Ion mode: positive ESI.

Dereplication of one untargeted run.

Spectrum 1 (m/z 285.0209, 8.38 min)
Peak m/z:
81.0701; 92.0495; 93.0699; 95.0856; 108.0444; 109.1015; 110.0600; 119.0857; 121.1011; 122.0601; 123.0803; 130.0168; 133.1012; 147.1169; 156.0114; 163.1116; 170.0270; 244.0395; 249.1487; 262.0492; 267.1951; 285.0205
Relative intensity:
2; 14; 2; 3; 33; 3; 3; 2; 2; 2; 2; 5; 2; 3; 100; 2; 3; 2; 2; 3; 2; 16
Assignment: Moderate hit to Sulfachloropyridazine, Nc1ccc(S(=O)(=O)Nc2ccc(Cl)nn2)cc1; C10H9ClN4O2S as [M+H]+. The formula is firmer than the structure. (Benzene and substituted derivatives).
Annotated peaks: 92.0495 = C6H6N+; 108.0444 = C6H6NO+; 110.0600 = C6H8NO+; 130.0168 = C4H5ClN3+; 156.0114 = C6H6NO2S+; 285.0205 = precursor

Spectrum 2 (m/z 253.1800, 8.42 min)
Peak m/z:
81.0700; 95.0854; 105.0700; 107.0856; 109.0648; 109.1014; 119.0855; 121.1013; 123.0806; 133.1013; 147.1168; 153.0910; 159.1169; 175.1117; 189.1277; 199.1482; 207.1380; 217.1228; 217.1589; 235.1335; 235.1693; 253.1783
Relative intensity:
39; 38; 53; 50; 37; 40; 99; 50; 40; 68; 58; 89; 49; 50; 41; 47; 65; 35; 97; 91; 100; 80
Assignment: The ion is C15H25O3+.
Annotated peaks: 81.0700 = C6H9+; 95.0854 = C7H11+; 105.0700 = C8H9+; 107.0856 = C8H11+; 109.0648 = C7H9O+; 109.1014 = C8H13+; 119.0855 = C9H11+; 121.1013 = C9H13+; 123.0806 = C8H11O+; 133.1013 = C10H13+; 147.1168 = C11H15+; 153.0910 = C9H13O2+; 159.1169 = C12H15+; 175.1117 = C12H15O+; 189.1277 = C13H17O+; 199.1482 = C15H19+; 207.1380 = C13H19O2+; 217.1589 = C15H21O+; 235.1693 = C15H23O2+; 253.1783 = precursor

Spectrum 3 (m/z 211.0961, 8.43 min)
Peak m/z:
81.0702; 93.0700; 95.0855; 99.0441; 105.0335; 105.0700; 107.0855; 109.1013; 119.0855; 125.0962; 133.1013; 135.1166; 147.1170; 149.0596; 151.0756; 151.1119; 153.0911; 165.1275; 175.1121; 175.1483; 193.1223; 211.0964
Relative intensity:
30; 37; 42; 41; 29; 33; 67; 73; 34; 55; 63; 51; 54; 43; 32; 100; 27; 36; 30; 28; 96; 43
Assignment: Likely formula C11H14O4 ([M+H]+, ion C11H15O4+).
Annotated peaks: 81.0702 = C6H9+; 93.0700 = C7H9+; 95.0855 = C7H11+; 99.0441 = C5H7O2+; 105.0335 = C7H5O+; 105.0700 = C8H9+; 107.0855 = C8H11+; 109.1013 = C8H13+; 119.0855 = C9H11+; 125.0962 = C8H13O+; 133.1013 = C10H13+; 149.0596 = C9H9O2+; 151.0756 = C9H11O2+; 153.0911 = C9H13O2+; 211.0964 = precursor

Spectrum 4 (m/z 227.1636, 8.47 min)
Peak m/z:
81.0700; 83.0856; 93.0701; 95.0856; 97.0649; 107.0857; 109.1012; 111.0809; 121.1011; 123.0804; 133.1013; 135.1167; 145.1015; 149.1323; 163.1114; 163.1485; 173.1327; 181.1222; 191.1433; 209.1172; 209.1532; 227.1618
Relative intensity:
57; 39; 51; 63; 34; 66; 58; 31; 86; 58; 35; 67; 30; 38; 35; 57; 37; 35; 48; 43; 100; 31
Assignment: The ion is C13H23O3+.
Annotated peaks: 81.0700 = C6H9+; 83.0856 = C6H11+; 93.0701 = C7H9+; 95.0856 = C7H11+; 97.0649 = C6H9O+; 107.0857 = C8H11+; 109.1012 = C8H13+; 111.0809 = C7H11O+; 121.1011 = C9H13+; 123.0804 = C8H11O+; 133.1013 = C10H13+; 135.1167 = C10H15+; 145.1015 = C11H13+; 149.1323 = C11H17+; 163.1114 = C11H15O+; 163.1485 = C12H19+; 173.1327 = C13H17+; 181.1222 = C11H17O2+; 191.1433 = C13H19O+; 209.1532 = C13H21O2+; 227.1618 = precursor

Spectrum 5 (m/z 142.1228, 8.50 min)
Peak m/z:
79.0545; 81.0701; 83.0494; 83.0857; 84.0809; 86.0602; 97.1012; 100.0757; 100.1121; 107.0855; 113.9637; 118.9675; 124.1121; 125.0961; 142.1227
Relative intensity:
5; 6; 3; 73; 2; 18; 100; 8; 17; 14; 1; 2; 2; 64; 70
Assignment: The ion is C8H16NO+.
Annotated peaks: 79.0545 = C6H7+; 81.0701 = C6H9+; 83.0857 = C6H11+; 86.0602 = C4H8NO+; 97.1012 = C7H13+; 100.0757 = C5H10NO+; 100.1121 = C6H14N+; 107.0855 = C8H11+; 125.0961 = C8H13O+; 142.1227 = precursor

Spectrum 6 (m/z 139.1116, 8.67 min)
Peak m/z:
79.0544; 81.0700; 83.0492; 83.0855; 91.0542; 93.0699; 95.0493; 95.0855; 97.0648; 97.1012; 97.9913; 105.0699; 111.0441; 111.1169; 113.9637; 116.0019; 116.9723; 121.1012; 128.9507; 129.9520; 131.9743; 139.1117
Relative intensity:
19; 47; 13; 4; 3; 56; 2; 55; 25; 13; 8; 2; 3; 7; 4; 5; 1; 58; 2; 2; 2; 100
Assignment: The ion is C9H15O+.
Annotated peaks: 79.0544 = C6H7+; 81.0700 = C6H9+; 83.0492 = C5H7O+; 83.0855 = C6H11+; 91.0542 = C7H7+; 93.0699 = C7H9+; 95.0855 = C7H11+; 97.0648 = C6H9O+; 97.1012 = C7H13+; 111.1169 = C8H15+; 121.1012 = C9H13+; 139.1117 = precursor

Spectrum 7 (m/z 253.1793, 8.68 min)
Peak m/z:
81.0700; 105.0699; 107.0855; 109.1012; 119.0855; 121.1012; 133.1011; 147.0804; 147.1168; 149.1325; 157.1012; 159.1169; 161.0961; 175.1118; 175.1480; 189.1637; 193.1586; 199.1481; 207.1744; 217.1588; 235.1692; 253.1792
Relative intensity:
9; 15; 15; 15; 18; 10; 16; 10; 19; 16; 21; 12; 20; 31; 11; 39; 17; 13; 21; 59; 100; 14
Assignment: Likely formula C15H24O3 ([M+H]+, ion C15H25O3+).
Annotated peaks: 81.0700 = C6H9+; 105.0699 = C8H9+; 107.0855 = C8H11+; 109.1012 = C8H13+; 119.0855 = C9H11+; 121.1012 = C9H13+; 133.1011 = C10H13+; 147.1168 = C11H15+; 149.1325 = C11H17+; 157.1012 = C12H13+; 159.1169 = C12H15+; 175.1118 = C12H15O+; 175.1480 = C13H19+; 189.1637 = C14H21+; 193.1586 = C13H21O+; 199.1481 = C15H19+; 207.1744 = C14H23O+; 217.1588 = C15H21O+; 235.1692 = C15H23O2+; 253.1792 = precursor

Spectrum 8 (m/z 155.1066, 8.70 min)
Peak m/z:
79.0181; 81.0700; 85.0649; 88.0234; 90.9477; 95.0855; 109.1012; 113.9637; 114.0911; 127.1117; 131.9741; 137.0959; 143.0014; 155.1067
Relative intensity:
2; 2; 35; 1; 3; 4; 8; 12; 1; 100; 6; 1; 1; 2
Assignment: The ion is C9H15O2+.
Annotated peaks: 85.0649 = C5H9O+; 109.1012 = C8H13+; 127.1117 = C8H15O+; 155.1067 = precursor

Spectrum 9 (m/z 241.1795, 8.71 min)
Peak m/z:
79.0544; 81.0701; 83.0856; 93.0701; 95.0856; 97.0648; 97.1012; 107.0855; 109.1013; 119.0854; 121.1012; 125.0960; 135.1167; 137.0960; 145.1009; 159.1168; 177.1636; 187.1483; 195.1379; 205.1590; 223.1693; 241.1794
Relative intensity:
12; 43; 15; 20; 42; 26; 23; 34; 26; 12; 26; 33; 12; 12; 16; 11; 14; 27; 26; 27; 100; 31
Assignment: The ion is C14H25O3+.
Annotated peaks: 79.0544 = C6H7+; 81.0701 = C6H9+; 83.0856 = C6H11+; 93.0701 = C7H9+; 95.0856 = C7H11+; 97.0648 = C6H9O+; 97.1012 = C7H13+; 107.0855 = C8H11+; 109.1013 = C8H13+; 119.0854 = C9H11+; 121.1012 = C9H13+; 125.0960 = C8H13O+; 135.1167 = C10H15+; 137.0960 = C9H13O+; 145.1009 = C11H13+; 159.1168 = C12H15+; 177.1636 = C13H21+; 187.1483 = C14H19+; 195.1379 = C12H19O2+; 205.1590 = C14H21O+; 223.1693 = C14H23O2+; 241.1794 = precursor

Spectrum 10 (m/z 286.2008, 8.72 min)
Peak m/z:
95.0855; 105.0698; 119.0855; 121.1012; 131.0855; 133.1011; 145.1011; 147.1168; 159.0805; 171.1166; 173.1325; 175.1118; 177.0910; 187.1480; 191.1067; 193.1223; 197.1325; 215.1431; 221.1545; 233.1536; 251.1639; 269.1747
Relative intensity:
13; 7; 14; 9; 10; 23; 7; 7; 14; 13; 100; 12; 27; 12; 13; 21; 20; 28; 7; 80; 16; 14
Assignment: The ion is C15H28NO4+.
Annotated peaks: 95.0855 = C7H11+; 105.0698 = C8H9+; 119.0855 = C9H11+; 121.1012 = C9H13+; 131.0855 = C10H11+; 133.1011 = C10H13+; 145.1011 = C11H13+; 147.1168 = C11H15+; 171.1166 = C13H15+; 173.1325 = C13H17+; 175.1118 = C12H15O+; 187.1480 = C14H19+; 191.1067 = C12H15O2+; 193.1223 = C12H17O2+; 197.1325 = C15H17+; 215.1431 = C15H19O+; 221.1545 = C14H21O2+; 233.1536 = C15H21O2+; 251.1639 = C15H23O3+; 269.1747 = C15H25O4+

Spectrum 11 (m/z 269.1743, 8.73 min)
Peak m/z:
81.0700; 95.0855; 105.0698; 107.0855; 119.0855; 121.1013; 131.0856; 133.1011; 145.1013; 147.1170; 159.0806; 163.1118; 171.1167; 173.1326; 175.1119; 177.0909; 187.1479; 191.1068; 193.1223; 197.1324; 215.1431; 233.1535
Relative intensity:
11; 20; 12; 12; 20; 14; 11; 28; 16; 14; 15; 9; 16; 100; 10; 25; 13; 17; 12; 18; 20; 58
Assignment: Likely formula C15H24O4 ([M+H]+, ion C15H25O4+).
Annotated peaks: 81.0700 = C6H9+; 95.0855 = C7H11+; 105.0698 = C8H9+; 107.0855 = C8H11+; 119.0855 = C9H11+; 121.1013 = C9H13+; 131.0856 = C10H11+; 133.1011 = C10H13+; 145.1013 = C11H13+; 147.1170 = C11H15+; 163.1118 = C11H15O+; 171.1167 = C13H15+; 173.1326 = C13H17+; 175.1119 = C12H15O+; 187.1479 = C14H19+; 191.1068 = C12H15O2+; 193.1223 = C12H17O2+; 197.1324 = C15H17+; 215.1431 = C15H19O+; 233.1535 = C15H21O2+

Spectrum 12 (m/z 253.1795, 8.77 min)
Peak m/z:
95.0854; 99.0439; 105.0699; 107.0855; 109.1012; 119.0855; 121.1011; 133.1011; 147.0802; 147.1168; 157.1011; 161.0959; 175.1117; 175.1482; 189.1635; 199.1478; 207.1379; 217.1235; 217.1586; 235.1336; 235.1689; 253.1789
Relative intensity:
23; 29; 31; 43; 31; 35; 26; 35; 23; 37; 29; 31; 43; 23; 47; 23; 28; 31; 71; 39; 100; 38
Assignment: Likely formula C15H24O3 ([M+H]+, ion C15H25O3+).
Annotated peaks: 95.0854 = C7H11+; 99.0439 = C5H7O2+; 105.0699 = C8H9+; 107.0855 = C8H11+; 109.1012 = C8H13+; 119.0855 = C9H11+; 121.1011 = C9H13+; 133.1011 = C10H13+; 147.1168 = C11H15+; 157.1011 = C12H13+; 175.1117 = C12H15O+; 175.1482 = C13H19+; 189.1635 = C14H21+; 199.1478 = C15H19+; 207.1379 = C13H19O2+; 217.1586 = C15H21O+; 235.1689 = C15H23O2+; 253.1789 = precursor

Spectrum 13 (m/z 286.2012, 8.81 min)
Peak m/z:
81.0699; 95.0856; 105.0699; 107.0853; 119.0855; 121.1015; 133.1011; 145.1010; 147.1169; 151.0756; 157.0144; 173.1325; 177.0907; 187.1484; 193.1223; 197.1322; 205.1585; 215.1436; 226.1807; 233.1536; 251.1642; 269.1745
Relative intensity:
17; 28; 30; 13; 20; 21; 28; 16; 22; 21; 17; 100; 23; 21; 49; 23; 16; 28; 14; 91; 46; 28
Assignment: Likely formula C15H24O4 ([M+NH4]+, ion C15H28NO4+).
Annotated peaks: 81.0699 = C6H9+; 95.0856 = C7H11+; 105.0699 = C8H9+; 107.0853 = C8H11+; 119.0855 = C9H11+; 121.1015 = C9H13+; 133.1011 = C10H13+; 145.1010 = C11H13+; 147.1169 = C11H15+; 151.0756 = C9H11O2+; 173.1325 = C13H17+; 187.1484 = C14H19+; 193.1223 = C12H17O2+; 197.1322 = C15H17+; 205.1585 = C14H21O+; 215.1436 = C15H19O+; 226.1807 = C13H24NO2+; 233.1536 = C15H21O2+; 251.1642 = C15H23O3+; 269.1745 = C15H25O4+

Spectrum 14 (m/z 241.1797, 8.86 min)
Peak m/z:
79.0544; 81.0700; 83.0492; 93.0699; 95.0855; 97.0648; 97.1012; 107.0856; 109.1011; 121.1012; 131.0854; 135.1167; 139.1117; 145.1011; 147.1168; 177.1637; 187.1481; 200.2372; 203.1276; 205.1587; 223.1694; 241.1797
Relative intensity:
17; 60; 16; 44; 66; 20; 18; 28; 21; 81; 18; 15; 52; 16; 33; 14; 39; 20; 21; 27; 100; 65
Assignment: Likely formula C14H24O3 ([M+H]+, ion C14H25O3+).
Annotated peaks: 79.0544 = C6H7+; 81.0700 = C6H9+; 83.0492 = C5H7O+; 93.0699 = C7H9+; 95.0855 = C7H11+; 97.0648 = C6H9O+; 97.1012 = C7H13+; 107.0856 = C8H11+; 109.1011 = C8H13+; 121.1012 = C9H13+; 131.0854 = C10H11+; 135.1167 = C10H15+; 139.1117 = C9H15O+; 145.1011 = C11H13+; 147.1168 = C11H15+; 177.1637 = C13H21+; 187.1481 = C14H19+; 205.1587 = C14H21O+; 223.1694 = C14H23O2+; 241.1797 = precursor

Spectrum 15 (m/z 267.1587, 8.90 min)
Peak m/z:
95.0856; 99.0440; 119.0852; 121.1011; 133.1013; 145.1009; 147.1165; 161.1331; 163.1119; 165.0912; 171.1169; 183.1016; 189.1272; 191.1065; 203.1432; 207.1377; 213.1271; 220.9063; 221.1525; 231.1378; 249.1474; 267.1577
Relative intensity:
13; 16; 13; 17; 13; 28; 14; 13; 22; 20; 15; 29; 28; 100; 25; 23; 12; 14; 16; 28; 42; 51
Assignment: The ion is C15H23O4+.
Annotated peaks: 95.0856 = C7H11+; 99.0440 = C5H7O2+; 119.0852 = C9H11+; 121.1011 = C9H13+; 133.1013 = C10H13+; 145.1009 = C11H13+; 147.1165 = C11H15+; 161.1331 = C12H17+; 163.1119 = C11H15O+; 165.0912 = C10H13O2+; 171.1169 = C13H15+; 183.1016 = C10H15O3+; 189.1272 = C13H17O+; 191.1065 = C12H15O2+; 203.1432 = C14H19O+; 207.1377 = C13H19O2+; 213.1271 = C15H17O+; 221.1525 = C14H21O2+; 231.1378 = C15H19O2+; 249.1474 = C15H21O3+; 267.1577 = precursor

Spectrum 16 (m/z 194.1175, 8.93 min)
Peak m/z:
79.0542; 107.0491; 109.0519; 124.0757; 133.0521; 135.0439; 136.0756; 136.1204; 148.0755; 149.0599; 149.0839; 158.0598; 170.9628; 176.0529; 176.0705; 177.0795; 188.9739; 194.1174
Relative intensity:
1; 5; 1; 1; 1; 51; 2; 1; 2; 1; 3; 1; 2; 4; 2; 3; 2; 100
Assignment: The ion is C11H16NO2+.
Annotated peaks: 107.0491 = C7H7O+; 135.0439 = C8H7O2+; 136.0756 = C8H10NO+; 194.1174 = precursor

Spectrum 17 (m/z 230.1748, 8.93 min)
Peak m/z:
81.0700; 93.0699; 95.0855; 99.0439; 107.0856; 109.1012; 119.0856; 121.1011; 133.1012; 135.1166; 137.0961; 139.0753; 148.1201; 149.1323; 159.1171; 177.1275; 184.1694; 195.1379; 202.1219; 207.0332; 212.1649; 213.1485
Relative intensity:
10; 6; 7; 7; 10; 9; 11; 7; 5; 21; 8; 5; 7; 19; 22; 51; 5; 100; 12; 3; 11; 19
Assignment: Likely formula C12H20O3 ([M+NH4]+, ion C12H24NO3+). Likely class: Lactones.
Annotated peaks: 81.0700 = C6H9+; 93.0699 = C7H9+; 95.0855 = C7H11+; 99.0439 = C5H7O2+; 107.0856 = C8H11+; 109.1012 = C8H13+; 119.0856 = C9H11+; 121.1011 = C9H13+; 133.1012 = C10H13+; 135.1166 = C10H15+; 137.0961 = C9H13O+; 149.1323 = C11H17+; 159.1171 = C12H15+; 177.1275 = C12H17O+; 184.1694 = C11H22NO+; 195.1379 = C12H19O2+; 212.1649 = C12H22NO2+; 213.1485 = C12H21O3+

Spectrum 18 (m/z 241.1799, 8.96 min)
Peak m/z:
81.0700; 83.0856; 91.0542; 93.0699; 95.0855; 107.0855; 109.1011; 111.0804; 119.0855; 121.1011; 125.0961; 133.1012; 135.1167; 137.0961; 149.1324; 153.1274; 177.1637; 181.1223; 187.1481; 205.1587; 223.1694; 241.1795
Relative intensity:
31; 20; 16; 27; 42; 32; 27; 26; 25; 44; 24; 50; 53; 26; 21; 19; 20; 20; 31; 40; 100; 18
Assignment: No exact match. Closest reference: FA 18:2;O3 ([M+H-H2O]+ 311.2217), shifted by -70.0419 (-C4H6O). 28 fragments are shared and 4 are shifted. Ion formula C14H25O3+. The scaffold is a hypothesis.
Annotated peaks: 81.0700 = C6H9+; 83.0856 = C6H11+; 91.0542 = C7H7+; 93.0699 = C7H9+; 95.0855 = C7H11+; 107.0855 = C8H11+; 109.1011 = C8H13+; 111.0804 = C7H11O+; 119.0855 = C9H11+; 121.1011 = C9H13+; 125.0961 = C8H13O+; 135.1167 = C10H15+; 137.0961 = C9H13O+; 149.1324 = C11H17+; 187.1481 = C14H19+; 205.1587 = C14H21O+; 223.1694 = C14H23O2+; 241.1795 = precursor

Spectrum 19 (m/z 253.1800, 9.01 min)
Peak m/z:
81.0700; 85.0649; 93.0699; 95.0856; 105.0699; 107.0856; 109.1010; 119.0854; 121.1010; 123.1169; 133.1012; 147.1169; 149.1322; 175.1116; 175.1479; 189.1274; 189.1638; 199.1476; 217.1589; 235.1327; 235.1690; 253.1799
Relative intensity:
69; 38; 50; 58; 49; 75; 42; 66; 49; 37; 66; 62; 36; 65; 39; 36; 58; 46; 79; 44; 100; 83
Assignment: The ion is C15H25O3+.
Annotated peaks: 81.0700 = C6H9+; 85.0649 = C5H9O+; 93.0699 = C7H9+; 95.0856 = C7H11+; 105.0699 = C8H9+; 107.0856 = C8H11+; 109.1010 = C8H13+; 119.0854 = C9H11+; 121.1010 = C9H13+; 123.1169 = C9H15+; 133.1012 = C10H13+; 147.1169 = C11H15+; 149.1322 = C11H17+; 175.1116 = C12H15O+; 175.1479 = C13H19+; 189.1274 = C13H17O+; 189.1638 = C14H21+; 199.1476 = C15H19+; 217.1589 = C15H21O+; 235.1690 = C15H23O2+; 253.1799 = precursor

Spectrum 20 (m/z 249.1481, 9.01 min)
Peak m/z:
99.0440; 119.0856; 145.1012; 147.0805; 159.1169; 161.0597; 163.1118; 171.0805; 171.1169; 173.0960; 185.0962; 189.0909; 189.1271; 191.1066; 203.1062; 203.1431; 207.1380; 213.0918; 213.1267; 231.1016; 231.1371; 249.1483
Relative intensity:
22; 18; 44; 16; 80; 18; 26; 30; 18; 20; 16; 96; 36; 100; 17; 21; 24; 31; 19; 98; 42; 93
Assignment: The ion is C15H21O3+.
Annotated peaks: 99.0440 = C5H7O2+; 119.0856 = C9H11+; 145.1012 = C11H13+; 147.0805 = C10H11O+; 159.1169 = C12H15+; 161.0597 = C10H9O2+; 163.1118 = C11H15O+; 171.0805 = C12H11O+; 171.1169 = C13H15+; 173.0960 = C12H13O+; 185.0962 = C13H13O+; 189.0909 = C12H13O2+; 189.1271 = C13H17O+; 191.1066 = C12H15O2+; 203.1062 = C13H15O2+; 203.1431 = C14H19O+; 207.1380 = C13H19O2+; 213.1267 = C15H17O+; 231.1371 = C15H19O2+; 249.1483 = precursor

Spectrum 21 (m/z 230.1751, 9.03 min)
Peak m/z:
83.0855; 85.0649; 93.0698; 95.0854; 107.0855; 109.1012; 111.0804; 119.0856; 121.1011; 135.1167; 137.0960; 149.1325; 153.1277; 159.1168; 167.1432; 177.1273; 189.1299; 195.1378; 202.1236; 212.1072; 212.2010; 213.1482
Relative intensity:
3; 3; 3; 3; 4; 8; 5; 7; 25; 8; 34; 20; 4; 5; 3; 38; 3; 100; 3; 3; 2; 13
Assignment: Likely formula C12H20O3 ([M+NH4]+, ion C12H24NO3+). Likely class: Lactones.
Annotated peaks: 107.0855 = C8H11+; 109.1012 = C8H13+; 111.0804 = C7H11O+; 119.0856 = C9H11+; 121.1011 = C9H13+; 135.1167 = C10H15+; 137.0960 = C9H13O+; 149.1325 = C11H17+; 153.1277 = C10H17O+; 159.1168 = C12H15+; 177.1273 = C12H17O+; 195.1378 = C12H19O2+; 213.1482 = C12H21O3+

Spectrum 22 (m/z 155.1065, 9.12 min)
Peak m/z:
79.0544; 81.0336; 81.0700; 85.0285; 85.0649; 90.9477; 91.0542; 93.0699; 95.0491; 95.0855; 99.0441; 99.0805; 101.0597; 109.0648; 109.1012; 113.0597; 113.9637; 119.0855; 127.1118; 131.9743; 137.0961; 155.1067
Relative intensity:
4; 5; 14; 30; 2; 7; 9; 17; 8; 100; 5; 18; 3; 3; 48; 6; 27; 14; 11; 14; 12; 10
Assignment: Likely formula C9H14O2 ([M+H]+, ion C9H15O2+).
Annotated peaks: 81.0336 = C5H5O+; 81.0700 = C6H9+; 85.0285 = C4H5O2+; 91.0542 = C7H7+; 93.0699 = C7H9+; 95.0491 = C6H7O+; 95.0855 = C7H11+; 99.0441 = C5H7O2+; 99.0805 = C6H11O+; 109.1012 = C8H13+; 113.0597 = C6H9O2+; 119.0855 = C9H11+; 127.1118 = C8H15O+; 137.0961 = C9H13O+; 155.1067 = precursor
Candidates for C9H14O2 [M+H]+, with the chance of each: 5-pent-1-enyloxolan-2-one, CCCC=CC1CCC(=O)O1 (0.07); 5-(3-methylbut-1-enyl)oxolan-2-one, CC(C)C=CC1CCC(=O)O1 (0.04); something else (0.89)

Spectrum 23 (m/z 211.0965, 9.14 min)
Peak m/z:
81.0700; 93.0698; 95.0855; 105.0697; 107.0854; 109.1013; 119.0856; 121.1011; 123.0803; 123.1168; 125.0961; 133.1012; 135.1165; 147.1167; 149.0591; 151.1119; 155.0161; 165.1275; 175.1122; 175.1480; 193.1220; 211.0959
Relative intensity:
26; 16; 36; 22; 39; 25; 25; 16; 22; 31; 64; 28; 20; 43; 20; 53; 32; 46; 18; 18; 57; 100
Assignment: Likely formula C11H14O4 ([M+H]+, ion C11H15O4+).
Annotated peaks: 81.0700 = C6H9+; 93.0698 = C7H9+; 95.0855 = C7H11+; 105.0697 = C8H9+; 107.0854 = C8H11+; 109.1013 = C8H13+; 119.0856 = C9H11+; 121.1011 = C9H13+; 123.0803 = C8H11O+; 123.1168 = C9H15+; 125.0961 = C8H13O+; 133.1012 = C10H13+; 149.0591 = C9H9O2+; 211.0959 = precursor

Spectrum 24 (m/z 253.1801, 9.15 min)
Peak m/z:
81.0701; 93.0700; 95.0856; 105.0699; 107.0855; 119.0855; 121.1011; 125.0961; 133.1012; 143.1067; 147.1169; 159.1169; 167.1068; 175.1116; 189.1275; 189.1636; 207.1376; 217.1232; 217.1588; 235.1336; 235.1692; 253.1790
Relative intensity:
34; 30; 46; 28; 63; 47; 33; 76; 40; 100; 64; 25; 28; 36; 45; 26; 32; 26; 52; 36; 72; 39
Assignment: Likely formula C15H24O3 ([M+H]+, ion C15H25O3+).
Annotated peaks: 81.0701 = C6H9+; 93.0700 = C7H9+; 95.0856 = C7H11+; 105.0699 = C8H9+; 107.0855 = C8H11+; 119.0855 = C9H11+; 121.1011 = C9H13+; 125.0961 = C8H13O+; 133.1012 = C10H13+; 143.1067 = C8H15O2+; 147.1169 = C11H15+; 159.1169 = C12H15+; 167.1068 = C10H15O2+; 175.1116 = C12H15O+; 189.1275 = C13H17O+; 189.1636 = C14H21+; 207.1376 = C13H19O2+; 217.1588 = C15H21O+; 235.1692 = C15H23O2+; 253.1790 = precursor

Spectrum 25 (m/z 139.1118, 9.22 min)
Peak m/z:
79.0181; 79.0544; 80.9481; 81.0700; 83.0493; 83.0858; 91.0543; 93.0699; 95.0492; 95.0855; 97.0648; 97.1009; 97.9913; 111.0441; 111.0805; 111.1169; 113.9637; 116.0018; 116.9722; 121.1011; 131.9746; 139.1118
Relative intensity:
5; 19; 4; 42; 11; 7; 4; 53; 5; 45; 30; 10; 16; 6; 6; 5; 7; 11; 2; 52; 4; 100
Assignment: The ion is C9H15O+.
Annotated peaks: 79.0544 = C6H7+; 81.0700 = C6H9+; 83.0493 = C5H7O+; 83.0858 = C6H11+; 91.0543 = C7H7+; 93.0699 = C7H9+; 95.0492 = C6H7O+; 95.0855 = C7H11+; 97.0648 = C6H9O+; 97.1009 = C7H13+; 111.0805 = C7H11O+; 111.1169 = C8H15+; 121.1011 = C9H13+; 139.1118 = precursor
